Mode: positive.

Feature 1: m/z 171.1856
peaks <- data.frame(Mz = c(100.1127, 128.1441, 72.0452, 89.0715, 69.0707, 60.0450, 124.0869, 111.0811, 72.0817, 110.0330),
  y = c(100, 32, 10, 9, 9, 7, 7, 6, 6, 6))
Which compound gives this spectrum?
Assigned ions: 128.1441 C8H18N+, 100.1127 C6H14N+, 72.0817 C4H10N+, 69.0707 C5H9+. The ion is C10H23N2+. Observed at 223 s.

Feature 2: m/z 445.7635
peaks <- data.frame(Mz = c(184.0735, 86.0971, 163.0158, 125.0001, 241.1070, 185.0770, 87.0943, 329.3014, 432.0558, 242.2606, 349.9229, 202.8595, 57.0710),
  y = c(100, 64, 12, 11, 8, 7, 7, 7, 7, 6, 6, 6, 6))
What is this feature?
Unassigned. Observed at 356 s.

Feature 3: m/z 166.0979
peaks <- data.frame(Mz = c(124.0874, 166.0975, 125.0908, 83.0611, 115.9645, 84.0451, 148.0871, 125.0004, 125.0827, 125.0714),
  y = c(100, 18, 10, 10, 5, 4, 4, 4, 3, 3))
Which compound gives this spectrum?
Peaks explained: 148.0871 C8H10N3+, 124.0874 C6H10N3+, 84.0451 C4H6NO+, 83.0611 C4H7N2+. Ion C8H12N3O+, likely [M+H]+ of C8H11N3O; structure open. Class: Organonitrogen compounds. Observed at 163 s.

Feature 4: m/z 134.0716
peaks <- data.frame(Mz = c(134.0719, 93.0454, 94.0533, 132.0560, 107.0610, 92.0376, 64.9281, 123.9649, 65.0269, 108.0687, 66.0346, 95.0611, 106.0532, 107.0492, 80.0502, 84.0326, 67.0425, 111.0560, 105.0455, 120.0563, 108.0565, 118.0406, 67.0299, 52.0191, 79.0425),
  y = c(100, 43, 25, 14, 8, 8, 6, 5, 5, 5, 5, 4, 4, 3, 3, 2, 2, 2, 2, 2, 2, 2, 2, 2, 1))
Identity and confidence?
Peaks explained: 107.0610 C6H7N2+, 93.0454 C5H5N2+. The ion is C7H8N3+. Observed at 261 s.

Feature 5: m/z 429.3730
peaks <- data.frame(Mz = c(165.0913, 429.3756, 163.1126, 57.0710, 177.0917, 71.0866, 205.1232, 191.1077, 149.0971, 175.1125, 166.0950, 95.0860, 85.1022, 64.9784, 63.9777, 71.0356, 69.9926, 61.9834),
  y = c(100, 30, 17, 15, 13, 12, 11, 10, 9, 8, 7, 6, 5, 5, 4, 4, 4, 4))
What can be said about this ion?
The ion is C29H49O2+. Class: Prenol lipids. Observed at 193 s.
Structure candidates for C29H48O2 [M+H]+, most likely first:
- Cc1c(C)c2c(c(C)c1O)CCC(C)(C=CCC(C)CCCC(C)CCCC(C)C)O2, p=0.26
- not listed, p=0.74

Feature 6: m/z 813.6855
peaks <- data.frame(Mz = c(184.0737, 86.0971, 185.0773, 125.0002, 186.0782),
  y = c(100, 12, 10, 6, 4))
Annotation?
Assigned ions: 184.0737 C5H15NO4P+, 125.0002 C2H6O4P+, 86.0971 C5H12N+. sphingomyelin; SM 42:2;O2; C47H93N2O6P; [M+H]+. Only the total of carbons and double bonds is known. Observed at 348 s.

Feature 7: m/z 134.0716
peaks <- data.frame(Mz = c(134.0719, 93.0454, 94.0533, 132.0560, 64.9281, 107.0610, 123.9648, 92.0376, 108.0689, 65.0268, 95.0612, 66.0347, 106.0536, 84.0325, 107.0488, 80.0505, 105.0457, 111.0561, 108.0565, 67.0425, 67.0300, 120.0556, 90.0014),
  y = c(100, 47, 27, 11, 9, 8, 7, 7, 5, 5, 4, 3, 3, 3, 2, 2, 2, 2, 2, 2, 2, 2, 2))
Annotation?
Fragments: 107.0610 C6H7N2+, 105.0457 C6H5N2+, 95.0612 C5H7N2+, 93.0454 C5H5N2+, 80.0505 C5H6N+, 66.0347 C4H4N+. The ion is C7H8N3+. Observed at 322 s.

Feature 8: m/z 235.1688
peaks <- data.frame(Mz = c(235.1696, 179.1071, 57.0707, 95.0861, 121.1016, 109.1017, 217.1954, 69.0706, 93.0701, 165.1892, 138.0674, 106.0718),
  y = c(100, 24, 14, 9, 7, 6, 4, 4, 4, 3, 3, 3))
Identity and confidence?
Main product ions: 179.1071 C11H15O2+, 57.0707 C4H9+. Ion C15H23O2+, likely [M+H]+ of C15H22O2; structure open. Observed at 153 s.
Structure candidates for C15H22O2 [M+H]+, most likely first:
- 3,5-Ditert-butyl-4-hydroxybenzaldehyde, CC(C)(C)c1cc(C=O)cc(C(C)(C)C)c1O, p=0.21
- 3,5-Di-tert-butylsalicylaldehyde, CC(C)(C)c1cc(C=O)c(O)c(C(C)(C)C)c1, p=0.13
- 3,5-Di-tert-butylbenzoic acid, CC(C)(C)c1cc(C(=O)O)cc(C(C)(C)C)c1, p=0.04
- not listed, p=0.62

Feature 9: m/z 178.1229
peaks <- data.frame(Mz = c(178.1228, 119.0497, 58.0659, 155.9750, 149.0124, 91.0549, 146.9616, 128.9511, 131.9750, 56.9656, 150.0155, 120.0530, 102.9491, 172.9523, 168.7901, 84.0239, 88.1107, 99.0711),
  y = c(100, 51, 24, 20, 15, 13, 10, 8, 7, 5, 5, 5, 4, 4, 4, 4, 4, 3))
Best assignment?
Fragment formulas: 119.0497 C8H7O+, 91.0549 C7H7+, 58.0659 C3H8N+. The ion is C11H16NO+. Observed at 587 s.
Structure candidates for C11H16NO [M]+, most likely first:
- (2-formylphenyl)methyl-trimethylazanium, C[N+](C)(C)Cc1ccccc1C=O, p=0.20
- trimethyl(phenacyl)azanium, C[N+](C)(C)CC(=O)c1ccccc1, p=0.17
- (3-formylphenyl)methyl-trimethylazanium, C[N+](C)(C)Cc1cccc(C=O)c1, p=0.11
- (4-formylphenyl)methyl-trimethylazanium, C[N+](C)(C)Cc1ccc(C=O)cc1, p=0.07
- not listed, p=0.45

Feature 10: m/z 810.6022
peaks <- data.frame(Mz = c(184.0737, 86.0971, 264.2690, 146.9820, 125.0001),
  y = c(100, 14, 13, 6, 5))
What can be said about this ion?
Fragment formulas: 264.2690 C18H34N+, 184.0737 C5H15NO4P+, 86.0971 C5H12N+. Ion C46H85NO8P+, likely [M+H]+ of C46H84NO8P; structure open. Class: Glycerophospholipids. Observed at 180 s.

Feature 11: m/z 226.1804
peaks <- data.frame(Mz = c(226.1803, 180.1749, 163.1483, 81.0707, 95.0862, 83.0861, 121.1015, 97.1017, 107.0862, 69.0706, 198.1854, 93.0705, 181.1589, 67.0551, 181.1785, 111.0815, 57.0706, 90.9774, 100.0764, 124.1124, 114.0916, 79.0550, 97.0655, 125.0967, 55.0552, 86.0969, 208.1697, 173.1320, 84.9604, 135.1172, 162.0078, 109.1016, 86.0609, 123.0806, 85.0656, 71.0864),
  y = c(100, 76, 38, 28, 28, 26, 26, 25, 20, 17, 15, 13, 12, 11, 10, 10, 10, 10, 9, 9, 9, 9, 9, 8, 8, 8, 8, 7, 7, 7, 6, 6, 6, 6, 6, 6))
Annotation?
Fragment formulas: 180.1749 C12H22N+, 163.1483 C12H19+, 121.1015 C9H13+, 95.0862 C7H11+, 83.0861 C6H11+, 81.0707 C6H9+. The ion is C13H24NO2+. Observed at 613 s.

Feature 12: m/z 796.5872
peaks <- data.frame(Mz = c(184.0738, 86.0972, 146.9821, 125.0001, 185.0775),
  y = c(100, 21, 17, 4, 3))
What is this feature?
Fragment formulas: 184.0738 C5H15NO4P+, 125.0001 C2H6O4P+, 86.0972 C5H12N+. Best ion formula, uncertain: C45H83NO8P+. Observed at 348 s.

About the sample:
Acquired on: Q Exactive
Run type: blank
Method: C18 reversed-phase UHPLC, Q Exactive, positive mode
Title: Lab Serum Samples - No Phree Kit 020520
Tags: mouse, serum
Repository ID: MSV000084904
